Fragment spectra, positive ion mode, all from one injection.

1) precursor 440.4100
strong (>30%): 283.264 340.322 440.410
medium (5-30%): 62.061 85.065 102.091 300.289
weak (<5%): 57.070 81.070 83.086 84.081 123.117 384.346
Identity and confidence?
Ion C27H54NO3+, likely [M+H]+ of C27H53NO3; structure open. Likely class: Fatty Acyls. (p = 0.98). RT 638 s.
Candidates for C27H53NO3 [M+H]+, with the chance of each: CCCCCCCCCCCCCCCC(=O)OCCN1C(C)(C)CC(O)CC1(C)C (in silico) (0.20) | not listed (0.80)
Peak formulas, by exact mass: 440.410 = C27H54NO3+ precursor | 340.322 = C21H42NO2+ | 300.289 = C18H38NO2+ | 283.264 = C18H35O2+ | 123.117 = C9H15+ | 102.091 = C5H12NO+ | 85.065 = C5H9O+ | 84.081 = C5H10N+ | 62.061 = C2H8NO+ | 57.070 = C4H9+

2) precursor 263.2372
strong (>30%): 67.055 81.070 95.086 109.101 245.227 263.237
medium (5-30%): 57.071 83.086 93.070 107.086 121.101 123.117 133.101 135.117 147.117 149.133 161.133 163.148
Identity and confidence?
Composition C18H31O+; not identified further. Likely class: Fatty Acyls. (p = 1.00). RT 639 s.
Peak formulas, by exact mass: 263.237 = C18H31O+ precursor | 245.227 = C18H29+ (H2O lost) | 163.148 = C12H19+ | 161.133 = C12H17+ | 149.133 = C11H17+ | 147.117 = C11H15+ | 135.117 = C10H15+ | 133.101 = C10H13+ | 123.117 = C9H15+ | 121.101 = C9H13+ | 109.101 = C8H13+ | 107.086 = C8H11+ | 95.086 = C7H11+ | 93.070 = C7H9+ | 83.086 = C6H11+ | 81.070 = C6H9+ | 67.055 = C5H7+ | 57.071 = C4H9+

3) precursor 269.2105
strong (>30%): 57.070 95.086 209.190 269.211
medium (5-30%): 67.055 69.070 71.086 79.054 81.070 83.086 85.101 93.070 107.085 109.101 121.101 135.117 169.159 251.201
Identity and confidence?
Level 3: related to the [M+H-H2O]+ ion of 8-hydroxy-8-(3-octyloxiran-2-yl)octanoic acid, CCCCCCCCC1OC1C(O)CCCCCCC(=O)O, with -C2H4 (-28.0313 Da). That gives C16H29O3+. Treat the relationship as a lead only. RT 647 s.
Peak formulas, by exact mass: 269.211 = C16H29O3+ precursor | 251.201 = C16H27O2+ (H2O lost) | 135.117 = C10H15+ | 121.101 = C9H13+ | 109.101 = C8H13+ | 107.085 = C8H11+ | 95.086 = C7H11+ | 93.070 = C7H9+ | 85.101 = C6H13+ | 83.086 = C6H11+ | 81.070 = C6H9+ | 79.054 = C6H7+ | 71.086 = C5H11+ | 69.070 = C5H9+ | 67.055 = C5H7+ | 57.070 = C4H9+

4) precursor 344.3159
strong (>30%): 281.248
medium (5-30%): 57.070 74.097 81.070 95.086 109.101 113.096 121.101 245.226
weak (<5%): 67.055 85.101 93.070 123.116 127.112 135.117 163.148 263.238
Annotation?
Ion C20H42NO3+, likely [M+NH4]+ of C20H38O3; structure open. (p = 0.81). RT 647 s.
Peak formulas, by exact mass: 281.248 = C18H33O2+ (C2H9NO lost) | 263.238 = C18H31O+ (C2H11NO2 lost) | 245.226 = C18H29+ (C2H13NO3 lost) | 135.117 = C10H15+ | 127.112 = C8H15O+ | 121.101 = C9H13+ | 113.096 = C7H13O+ | 109.101 = C8H13+ | 95.086 = C7H11+ | 93.070 = C7H9+ | 85.101 = C6H13+ | 81.070 = C6H9+ | 67.055 = C5H7+ | 57.070 = C4H9+

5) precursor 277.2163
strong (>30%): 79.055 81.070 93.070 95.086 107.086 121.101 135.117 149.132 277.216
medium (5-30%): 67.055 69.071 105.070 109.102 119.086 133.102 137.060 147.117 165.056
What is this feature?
Composition C18H29O2+; not identified further. (p = 1.00). RT 648 s.
Peak formulas, by exact mass: 277.216 = C18H29O2+ precursor | 149.132 = C11H17+ | 147.117 = C11H15+ | 137.060 = C8H9O2+ | 135.117 = C10H15+ | 133.102 = C10H13+ | 121.101 = C9H13+ | 119.086 = C9H11+ | 109.102 = C8H13+ | 107.086 = C8H11+ | 105.070 = C8H9+ | 95.086 = C7H11+ | 93.070 = C7H9+ | 81.070 = C6H9+ | 79.055 = C6H7+ | 69.071 = C5H9+ | 67.055 = C5H7+

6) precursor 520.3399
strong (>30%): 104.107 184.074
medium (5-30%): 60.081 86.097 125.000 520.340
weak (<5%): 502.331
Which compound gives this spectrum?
Level 3: LPC 18:2 | C26H50NO7P | [M+H]+. RT 648 s.
Peak formulas, by exact mass: 520.340 = C26H51NO7P+ precursor | 184.074 = C5H15NO4P+ | 125.000 = C2H6O4P+ | 104.107 = C5H14NO+ | 86.097 = C5H12N+ | 60.081 = C3H10N+

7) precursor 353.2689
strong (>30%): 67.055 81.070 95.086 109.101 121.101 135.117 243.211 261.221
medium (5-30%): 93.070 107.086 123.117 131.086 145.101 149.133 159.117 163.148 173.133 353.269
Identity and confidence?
Composition C21H37O4+; not identified further. Likely class: Fatty Acyls. (p = 1.00). RT 649 s.
Peak formulas, by exact mass: 353.269 = C21H37O4+ precursor | 261.221 = C18H29O+ (C3H8O3 lost) | 243.211 = C18H27+ | 173.133 = C13H17+ | 163.148 = C12H19+ | 159.117 = C12H15+ | 149.133 = C11H17+ | 145.101 = C11H13+ | 135.117 = C10H15+ | 131.086 = C10H11+ | 123.117 = C9H15+ | 121.101 = C9H13+ | 109.101 = C8H13+ | 107.086 = C8H11+ | 95.086 = C7H11+ | 93.070 = C7H9+ | 81.070 = C6H9+ | 67.055 = C5H7+

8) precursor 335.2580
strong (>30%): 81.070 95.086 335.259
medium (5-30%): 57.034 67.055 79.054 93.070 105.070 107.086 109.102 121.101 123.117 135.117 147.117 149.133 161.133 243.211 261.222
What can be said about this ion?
Composition C21H35O3+; not identified further. (p = 1.00). RT 649 s.
Peak formulas, by exact mass: 335.259 = C21H35O3+ precursor | 261.222 = C18H29O+ (C3H6O2 lost) | 243.211 = C18H27+ (C3H8O3 lost) | 161.133 = C12H17+ | 149.133 = C11H17+ | 147.117 = C11H15+ | 135.117 = C10H15+ | 123.117 = C9H15+ | 121.101 = C9H13+ | 109.102 = C8H13+ | 107.086 = C8H11+ | 105.070 = C8H9+ | 95.086 = C7H11+ | 93.070 = C7H9+ | 81.070 = C6H9+ | 79.054 = C6H7+ | 67.055 = C5H7+ | 57.034 = C3H5O+

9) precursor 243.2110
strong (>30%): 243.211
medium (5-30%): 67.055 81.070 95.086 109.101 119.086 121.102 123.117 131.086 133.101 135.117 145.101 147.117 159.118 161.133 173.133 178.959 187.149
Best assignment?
Composition C18H27+; not identified further. (p = 1.00). RT 650 s.
Candidates for C18H28O [M+H-H2O]+, with the chance of each: CCC=CCC=CCC=CC=CC(O)CC=CCC (in silico) (0.04) | CCC=CCC=CC=CC(O)CC=CCC=CCC (in silico) (0.03) | CCC=CCC=CCC=CCC=CC=CC(O)CC (in silico) (0.03) | not listed (0.90)
Peak formulas, by exact mass: 243.211 = C18H27+ precursor | 187.149 = C14H19+ (C4H8 lost) | 173.133 = C13H17+ (C5H10 lost) | 161.133 = C12H17+ (C6H10 lost) | 159.118 = C12H15+ (C6H12 lost) | 147.117 = C11H15+ (C7H12 lost) | 145.101 = C11H13+ (C7H14 lost) | 135.117 = C10H15+ | 133.101 = C10H13+ | 131.086 = C10H11+ | 123.117 = C9H15+ | 121.102 = C9H13+ | 119.086 = C9H11+ | 109.101 = C8H13+ | 95.086 = C7H11+ | 81.070 = C6H9+ | 67.055 = C5H7+

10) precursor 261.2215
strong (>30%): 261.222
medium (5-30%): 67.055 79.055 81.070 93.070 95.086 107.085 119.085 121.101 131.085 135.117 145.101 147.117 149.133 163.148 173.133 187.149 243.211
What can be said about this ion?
Composition C18H29O+; not identified further. Likely class: Fatty Acyls. (p = 1.00). RT 651 s.
Peak formulas, by exact mass: 261.222 = C18H29O+ precursor | 243.211 = C18H27+ (H2O lost) | 187.149 = C14H19+ (C4H10O lost) | 173.133 = C13H17+ (C5H12O lost) | 163.148 = C12H19+ (C6H10O lost) | 149.133 = C11H17+ | 147.117 = C11H15+ | 145.101 = C11H13+ | 135.117 = C10H15+ | 131.085 = C10H11+ | 121.101 = C9H13+ | 119.085 = C9H11+ | 107.085 = C8H11+ | 95.086 = C7H11+ | 93.070 = C7H9+ | 81.070 = C6H9+ | 79.055 = C6H7+ | 67.055 = C5H7+

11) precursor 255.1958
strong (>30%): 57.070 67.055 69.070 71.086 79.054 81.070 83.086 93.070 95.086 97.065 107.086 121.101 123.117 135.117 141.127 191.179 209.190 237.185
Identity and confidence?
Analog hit: 8-hydroxy-8-(3-octyloxiran-2-yl)octanoic acid | CCCCCCCCC1OC1C(O)CCCCCCC(=O)O | [M+H-H2O]+ | delta -42.0470 | -C3H6. That gives C15H27O3+. Treat the relationship as a lead only. RT 655 s.
Peak formulas, by exact mass: 237.185 = C15H25O2+ (H2O lost) | 209.190 = C14H25O+ (CH2O2 lost) | 191.179 = C14H23+ (CH2O2 + H2O lost) | 141.127 = C9H17O+ | 135.117 = C10H15+ | 123.117 = C9H15+ | 121.101 = C9H13+ | 107.086 = C8H11+ | 97.065 = C6H9O+ | 95.086 = C7H11+ | 93.070 = C7H9+ | 83.086 = C6H11+ | 81.070 = C6H9+ | 79.054 = C6H7+ | 71.086 = C5H11+ | 69.070 = C5H9+ | 67.055 = C5H7+ | 57.070 = C4H9+

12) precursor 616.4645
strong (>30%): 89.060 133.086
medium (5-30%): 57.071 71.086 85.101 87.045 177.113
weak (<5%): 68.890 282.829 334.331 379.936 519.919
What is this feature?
Ion C30H66NO11+, likely [M+NH4]+ of C30H62O11; structure open. Likely class: Organooxygen compounds. (p = 0.96). RT 656 s.
Candidates for C30H62O11 [M+NH4]+, with the chance of each: CCCCCCCCCCOCCOCCOCCOCCOCCOCCOCCOCCOCCOCCO (0.46) | not listed (0.54)
Peak formulas, by exact mass: 177.113 = C8H17O4+ | 133.086 = C6H13O3+ | 89.060 = C4H9O2+ | 87.045 = C4H7O2+ | 85.101 = C6H13+ | 71.086 = C5H11+ | 57.071 = C4H9+

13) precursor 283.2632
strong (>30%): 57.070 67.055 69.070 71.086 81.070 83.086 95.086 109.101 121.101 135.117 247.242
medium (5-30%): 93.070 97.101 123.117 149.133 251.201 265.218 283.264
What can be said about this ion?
Composition C18H35O2+; not identified further. (p = 1.00). RT 656 s.
Peak formulas, by exact mass: 283.264 = C18H35O2+ precursor | 247.242 = C18H31+ (2 H2O lost) | 149.133 = C11H17+ | 135.117 = C10H15+ | 123.117 = C9H15+ | 121.101 = C9H13+ | 109.101 = C8H13+ | 97.101 = C7H13+ | 95.086 = C7H11+ | 93.070 = C7H9+ | 83.086 = C6H11+ | 81.070 = C6H9+ | 71.086 = C5H11+ | 69.070 = C5H9+ | 67.055 = C5H7+ | 57.070 = C4H9+

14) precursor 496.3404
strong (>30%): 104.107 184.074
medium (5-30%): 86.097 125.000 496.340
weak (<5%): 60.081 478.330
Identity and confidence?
LPC 16:0, C24H50NO7P, [M+H]+; lysophosphatidylcholine by its class-specific fragments. RT 657 s.
Peak formulas, by exact mass: 496.340 = C24H51NO7P+ precursor | 478.330 = C24H49NO6P+ (H2O lost) | 184.074 = C5H15NO4P+ | 125.000 = C2H6O4P+ | 104.107 = C5H14NO+ | 86.097 = C5H12N+ | 60.081 = C3H10N+

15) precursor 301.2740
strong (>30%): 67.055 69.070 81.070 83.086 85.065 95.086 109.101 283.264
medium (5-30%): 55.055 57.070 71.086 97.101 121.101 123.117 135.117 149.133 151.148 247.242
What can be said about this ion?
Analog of MG 18:1; mass difference -56.0262, -C3H4O. So [M+H]+ of C18H36O3. The scaffold is a hypothesis. RT 658 s.
Peak formulas, by exact mass: 283.264 = C18H35O2+ (H2O lost) | 247.242 = C18H31+ (3 H2O lost) | 151.148 = C11H19+ | 149.133 = C11H17+ | 135.117 = C10H15+ | 123.117 = C9H15+ | 121.101 = C9H13+ | 109.101 = C8H13+ | 97.101 = C7H13+ | 95.086 = C7H11+ | 85.065 = C5H9O+ | 83.086 = C6H11+ | 81.070 = C6H9+ | 71.086 = C5H11+ | 69.070 = C5H9+ | 67.055 = C5H7+ | 57.070 = C4H9+ | 55.055 = C4H7+

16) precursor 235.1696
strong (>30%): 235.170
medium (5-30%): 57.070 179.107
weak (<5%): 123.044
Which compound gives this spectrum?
Composition C15H23O2+; not identified further. (p = 1.00). RT 662 s.
Peak formulas, by exact mass: 235.170 = C15H23O2+ precursor | 179.107 = C11H15O2+ (C4H8 lost) | 123.044 = C7H7O2+ | 57.070 = C4H9+

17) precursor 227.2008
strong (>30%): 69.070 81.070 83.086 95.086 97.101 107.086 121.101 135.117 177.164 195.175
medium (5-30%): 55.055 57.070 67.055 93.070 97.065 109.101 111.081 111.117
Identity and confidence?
Composition C14H27O2+; not identified further. Likely class: Fatty Acyls. (p = 1.00). RT 662 s.
Peak formulas, by exact mass: 195.175 = C13H23O+ (CH4O lost) | 177.164 = C13H21+ (CH6O2 lost) | 121.101 = C9H13+ | 111.117 = C8H15+ | 111.081 = C7H11O+ | 109.101 = C8H13+ | 107.086 = C8H11+ | 97.101 = C7H13+ | 97.065 = C6H9O+ | 95.086 = C7H11+ | 93.070 = C7H9+ | 83.086 = C6H11+ | 81.070 = C6H9+ | 69.070 = C5H9+ | 67.055 = C5H7+ | 57.070 = C4H9+ | 55.055 = C4H7+

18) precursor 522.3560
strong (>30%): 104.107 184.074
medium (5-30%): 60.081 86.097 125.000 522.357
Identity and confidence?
LPC 18:1, C26H52NO7P, [M+H]+; lysophosphatidylcholine by its class-specific fragments. Double-bond position and branching are not determined. RT 662 s.
Peak formulas, by exact mass: 522.357 = C26H53NO7P+ precursor | 184.074 = C5H15NO4P+ | 125.000 = C2H6O4P+ | 104.107 = C5H14NO+ | 86.097 = C5H12N+ | 60.081 = C3H10N+

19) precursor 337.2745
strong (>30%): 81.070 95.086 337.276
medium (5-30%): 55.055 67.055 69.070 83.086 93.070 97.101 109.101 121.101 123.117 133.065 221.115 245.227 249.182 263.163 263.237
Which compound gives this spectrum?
Composition C21H37O3+; not identified further. (p = 0.97). RT 663 s.
Peak formulas, by exact mass: 337.276 = C21H37O3+ precursor | 263.237 = C18H31O+ (C3H6O2 lost) | 245.227 = C18H29+ (C3H8O3 lost) | 133.065 = C9H9O+ | 123.117 = C9H15+ | 121.101 = C9H13+ | 109.101 = C8H13+ | 97.101 = C7H13+ | 95.086 = C7H11+ | 93.070 = C7H9+ | 83.086 = C6H11+ | 81.070 = C6H9+ | 69.070 = C5H9+ | 67.055 = C5H7+ | 55.055 = C4H7+

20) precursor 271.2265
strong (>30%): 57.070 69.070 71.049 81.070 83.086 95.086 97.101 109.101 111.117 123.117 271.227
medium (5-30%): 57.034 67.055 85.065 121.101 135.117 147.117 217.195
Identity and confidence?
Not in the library, but it fragments like FA 18:2;O offset by -26.0157 = -C2H2. Ion C16H31O3+, neutral C16H30O3. Most simply C2H2 fewer, position undetermined. The scaffold is a hypothesis. RT 664 s.
Peak formulas, by exact mass: 271.227 = C16H31O3+ precursor | 217.195 = C16H25+ (3 H2O lost) | 147.117 = C11H15+ | 135.117 = C10H15+ | 123.117 = C9H15+ | 121.101 = C9H13+ | 111.117 = C8H15+ | 109.101 = C8H13+ | 97.101 = C7H13+ | 95.086 = C7H11+ | 85.065 = C5H9O+ | 83.086 = C6H11+ | 81.070 = C6H9+ | 71.049 = C4H7O+ | 69.070 = C5H9+ | 67.055 = C5H7+ | 57.070 = C4H9+ | 57.034 = C3H5O+

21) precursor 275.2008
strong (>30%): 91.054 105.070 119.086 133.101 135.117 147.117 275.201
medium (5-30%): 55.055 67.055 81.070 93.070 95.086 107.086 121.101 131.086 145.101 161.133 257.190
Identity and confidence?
Composition C18H27O2+; not identified further. Likely class: Fatty Acyls. (p = 1.00). RT 664 s.
Peak formulas, by exact mass: 275.201 = C18H27O2+ precursor | 257.190 = C18H25O+ (H2O lost) | 161.133 = C12H17+ | 147.117 = C11H15+ | 145.101 = C11H13+ | 135.117 = C10H15+ | 133.101 = C10H13+ | 131.086 = C10H11+ | 121.101 = C9H13+ | 119.086 = C9H11+ | 107.086 = C8H11+ | 105.070 = C8H9+ | 95.086 = C7H11+ | 93.070 = C7H9+ | 91.054 = C7H7+ | 81.070 = C6H9+ | 67.055 = C5H7+ | 55.055 = C4H7+

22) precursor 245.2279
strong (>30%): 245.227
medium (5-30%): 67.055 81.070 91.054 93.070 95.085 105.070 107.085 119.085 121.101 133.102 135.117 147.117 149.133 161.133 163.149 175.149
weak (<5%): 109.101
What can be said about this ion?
Composition C18H29+; not identified further. (p = 1.00). RT 665 s.
Candidates for C18H30O [M+H-H2O]+, with the chance of each: octadeca-7,9,12,15-tetraen-6-ol, CCC=CCC=CCC=CC=CC(O)CCCCC (0.44) | octadeca-3,6,10,12-tetraen-9-ol, CCC=CCC=CCC(O)C=CC=CCCCCC (0.06) | octadeca-4,6,9,12-tetraen-3-ol, CCCCCC=CCC=CCC=CC=CC(O)CC (0.04) | not listed (0.46)
Peak formulas, by exact mass: 245.227 = C18H29+ precursor | 175.149 = C13H19+ (C5H10 lost) | 163.149 = C12H19+ (C6H10 lost) | 161.133 = C12H17+ (C6H12 lost) | 149.133 = C11H17+ (C7H12 lost) | 147.117 = C11H15+ (C7H14 lost) | 135.117 = C10H15+ | 133.102 = C10H13+ | 121.101 = C9H13+ | 119.085 = C9H11+ | 109.101 = C8H13+ | 107.085 = C8H11+ | 105.070 = C8H9+ | 95.085 = C7H11+ | 93.070 = C7H9+ | 91.054 = C7H7+ | 81.070 = C6H9+ | 67.055 = C5H7+

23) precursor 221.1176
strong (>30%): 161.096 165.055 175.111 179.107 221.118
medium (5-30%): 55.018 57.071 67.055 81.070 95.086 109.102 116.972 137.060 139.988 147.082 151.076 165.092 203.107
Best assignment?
Composition C13H17O3+; not identified further. (p = 1.00). RT 666 s.
Peak formulas, by exact mass: 221.118 = C13H17O3+ precursor | 203.107 = C13H15O2+ (H2O lost) | 179.107 = C11H15O2+ (C2H2O lost) | 175.111 = C12H15O+ (CH2O2 lost) | 165.092 = C10H13O2+ (C3H4O lost) | 165.055 = C9H9O3+ (C4H8 lost) | 161.096 = C11H13O+ (C2H4O2 lost) | 151.076 = C9H11O2+ (C4H6O lost) | 147.082 = C10H11O+ (C3H6O2 lost) | 137.060 = C8H9O2+ (C5H8O lost) | 109.102 = C8H13+ | 95.086 = C7H11+ | 81.070 = C6H9+ | 67.055 = C5H7+ | 57.071 = C4H9+ | 55.018 = C3H3O+

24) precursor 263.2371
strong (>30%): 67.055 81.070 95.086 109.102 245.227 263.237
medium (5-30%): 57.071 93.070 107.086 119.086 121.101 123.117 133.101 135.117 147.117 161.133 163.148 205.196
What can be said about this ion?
Composition C18H31O+; not identified further. Likely class: Fatty Acyls. (p = 1.00). RT 672 s.
Peak formulas, by exact mass: 263.237 = C18H31O+ precursor | 245.227 = C18H29+ (H2O lost) | 205.196 = C15H25+ (C3H6O lost) | 163.148 = C12H19+ | 161.133 = C12H17+ | 147.117 = C11H15+ | 135.117 = C10H15+ | 133.101 = C10H13+ | 123.117 = C9H15+ | 121.101 = C9H13+ | 119.086 = C9H11+ | 109.102 = C8H13+ | 107.086 = C8H11+ | 95.086 = C7H11+ | 93.070 = C7H9+ | 81.070 = C6H9+ | 67.055 = C5H7+ | 57.071 = C4H9+

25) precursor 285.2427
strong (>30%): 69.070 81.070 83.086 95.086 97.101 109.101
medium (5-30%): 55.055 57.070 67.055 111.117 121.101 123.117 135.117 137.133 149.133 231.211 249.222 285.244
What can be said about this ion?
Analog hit: FA 18:1 | [M+H]+ | delta +1.9793 | +O -CH2. That gives C17H32O3 ([M+H]+). The link is tentative. RT 675 s.
Peak formulas, by exact mass: 285.244 = C17H33O3+ precursor | 249.222 = C17H29O+ (2 H2O lost) | 149.133 = C11H17+ | 137.133 = C10H17+ | 135.117 = C10H15+ | 123.117 = C9H15+ | 121.101 = C9H13+ | 111.117 = C8H15+ | 109.101 = C8H13+ | 97.101 = C7H13+ | 95.086 = C7H11+ | 83.086 = C6H11+ | 81.070 = C6H9+ | 69.070 = C5H9+ | 67.055 = C5H7+ | 57.070 = C4H9+ | 55.055 = C4H7+

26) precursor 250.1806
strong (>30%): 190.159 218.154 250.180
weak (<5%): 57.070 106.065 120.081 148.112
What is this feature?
Ion C15H24NO2+, likely [M+H]+ of C15H23NO2; structure open. (p = 0.82). RT 676 s.
Peak formulas, by exact mass: 250.180 = C15H24NO2+ precursor | 218.154 = C14H20NO+ (CH4O lost) | 190.159 = C13H20N+ (C2H4O2 lost) | 120.081 = C8H10N+ | 106.065 = C7H8N+ | 57.070 = C4H9+

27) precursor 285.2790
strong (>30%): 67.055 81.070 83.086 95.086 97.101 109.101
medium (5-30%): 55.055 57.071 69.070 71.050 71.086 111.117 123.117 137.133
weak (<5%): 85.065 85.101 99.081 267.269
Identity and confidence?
Composition C18H37O2+; not identified further. Likely class: Fatty Acyls. (p = 1.00). RT 678 s.
Peak formulas, by exact mass: 137.133 = C10H17+ | 123.117 = C9H15+ | 111.117 = C8H15+ | 109.101 = C8H13+ | 97.101 = C7H13+ | 95.086 = C7H11+ | 85.101 = C6H13+ | 83.086 = C6H11+ | 81.070 = C6H9+ | 71.086 = C5H11+ | 71.050 = C4H7O+ | 69.070 = C5H9+ | 67.055 = C5H7+ | 57.071 = C4H9+ | 55.055 = C4H7+

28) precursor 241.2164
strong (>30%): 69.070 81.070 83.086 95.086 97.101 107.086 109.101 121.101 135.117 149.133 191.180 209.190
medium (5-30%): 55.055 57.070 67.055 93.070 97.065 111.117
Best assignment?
Ion C15H29O2+, likely [M+H]+ of C15H28O2; structure open. Likely class: Fatty Acyls. (p = 0.77). RT 678 s.
Peak formulas, by exact mass: 209.190 = C14H25O+ (CH4O lost) | 191.180 = C14H23+ (CH6O2 lost) | 121.101 = C9H13+ | 111.117 = C8H15+ | 109.101 = C8H13+ | 107.086 = C8H11+ | 97.101 = C7H13+ | 97.065 = C6H9O+ | 95.086 = C7H11+ | 93.070 = C7H9+ | 83.086 = C6H11+ | 81.070 = C6H9+ | 69.070 = C5H9+ | 67.055 = C5H7+ | 57.070 = C4H9+ | 55.055 = C4H7+

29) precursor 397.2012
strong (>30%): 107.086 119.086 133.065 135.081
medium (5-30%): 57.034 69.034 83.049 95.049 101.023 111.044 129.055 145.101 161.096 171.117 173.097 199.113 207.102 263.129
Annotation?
Ion formula probably C24H29O5+. (p = 0.74). RT 680 s.
Peak formulas, by exact mass: 263.129 = C15H19O4+ | 207.102 = C12H15O3+ | 199.113 = C14H15O+ | 173.097 = C12H13O+ | 171.117 = C13H15+ | 161.096 = C11H13O+ | 145.101 = C11H13+ | 135.081 = C9H11O+ | 133.065 = C9H9O+ | 129.055 = C6H9O3+ | 119.086 = C9H11+ | 111.044 = C6H7O2+ | 107.086 = C8H11+ | 101.023 = C4H5O3+ | 95.049 = C6H7O+ | 83.049 = C5H7O+ | 69.034 = C4H5O+ | 57.034 = C3H5O+

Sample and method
Instrument: Q Exactive
Method: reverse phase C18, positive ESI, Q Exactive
Extract: methanol-water 1:1
Material: Ketchup
Study: Burger ingredients common human diet
Accession: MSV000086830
